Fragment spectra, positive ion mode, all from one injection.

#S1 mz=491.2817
95.0870/133  107.0861/105[C8H11+]  109.1024/150[C8H13+]  121.1037/145  125.0955/111[C8H13O+]  135.1179/99[C10H15+]  141.0197/182  147.1189/106  149.1320/109[C11H17+]  163.1489/105[C12H19+]  189.1130/101[C9H17O4+]  261.2201/231[C18H29O+]  279.2306/1000[C18H31O2+]  280.2357/235
-> C24H43O10+; most likely C24H42O10 as [M+H]+. No structure assigned. It comes off at 4.7 min.
Ranked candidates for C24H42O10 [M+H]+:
- 12-Hydroxy-13-O-glucuronoside-octadec-9Z-enoate, CCCCCC(O)C(CC=CCCCCCCCC(=O)O)OC1OC(C(=O)O)C(O)C(O)C1O 0.10
- 12-O-Glucuronoside-13-hydroxyoctadec-9Z-enoate, CCCCCC(OC1OC(C(=O)O)C(O)C(O)C1O)C(O)CC=CCCCCCCCC(=O)O 0.10
- 9-Hydroxy-10-O-glucuronoside-12Z-octadecenoate, CCCCCC=CCC(OC1OC(C(=O)O)C(O)C(O)C1O)C(O)CCCCCCCC(=O)O 0.09
- 10-Hydroxy-octadec-12Z-enoate-9-glucuronide, CCCCCC=CCC(O)C(CCCCCCCC(=O)O)OC1OC(C(=O)O)C(O)C(O)C1O 0.04
- other 0.67

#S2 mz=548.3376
142.9354/32  148.0051/1000  148.9994/36  149.9934/25  404.3282/33  494.0131/33  512.3141/26  513.3038/23  530.3231/616[C29H49NNaO4S+]  531.3357/238  532.3281/39  545.2897/73  546.3375/27  548.3408/28[precursor]
-> C29H51NNaO5S+; most likely C29H51NO5S as [M+Na]+. No structure assigned. Likely class: Steroids and steroid derivatives. It comes off at 6.2 min.
Ranked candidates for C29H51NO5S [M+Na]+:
- CC(CCCC(C)C1CCC2C3CCC4CC(O)CCC4(C)C3CCC12C)C(=O)NCCS(=O)(=O)O (in silico) 0.12
- CCC1CC2C3CCC(C(C)CC(C)C(=O)NCCS(=O)(=O)O)C3(C)CCC2C2(C)CCC(O)CC12 0.08
- other 0.80

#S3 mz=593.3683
97.0654/88[C6H9O+]  141.0189/379[C6H5O4+]  177.1293/243  223.2037/81[C15H27O+]  229.1577/93[C16H21O+]  257.1927/77  271.2057/91[C19H27O+]  381.3136/536[C27H41O+]  382.3083/99  399.3245/964[C27H43O2+]  400.3256/288  401.3232/77  417.3331/1000[C27H45O3+]  418.3398/266
-> C33H53O9+; most likely C33H52O9 as [M+H]+. No structure assigned. It comes off at 5.4 min.

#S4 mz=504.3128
126.0222/583[C2H8NO3S+]  131.0865/351[C10H11+]  145.1008/489[C11H13+]  157.1015/604[C12H13+]  159.1181/729[C12H15+]  161.1317/543[C12H17+]  173.1325/417[C13H17+]  185.1320/441[C14H17+]  199.1475/1000[C15H19+]  213.1634/639[C16H21+]  215.1775/368[C16H23+]  250.1107/393[C10H20NO4S+]  379.2975/417[C27H39O+]  504.3131/504[precursor]
-> Best ion formula, uncertain: C29H46NO4S+. It comes off at 5.1 min.

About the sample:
Source given for the study: animalia
Acquired on: maXis
Preparation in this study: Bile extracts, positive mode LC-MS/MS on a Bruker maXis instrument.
Material: gallbladder
Method: positive mode LC-MS/MS, maXis
Study: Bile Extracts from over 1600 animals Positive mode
Tags: Bile Acids, Animals, Bile Salts
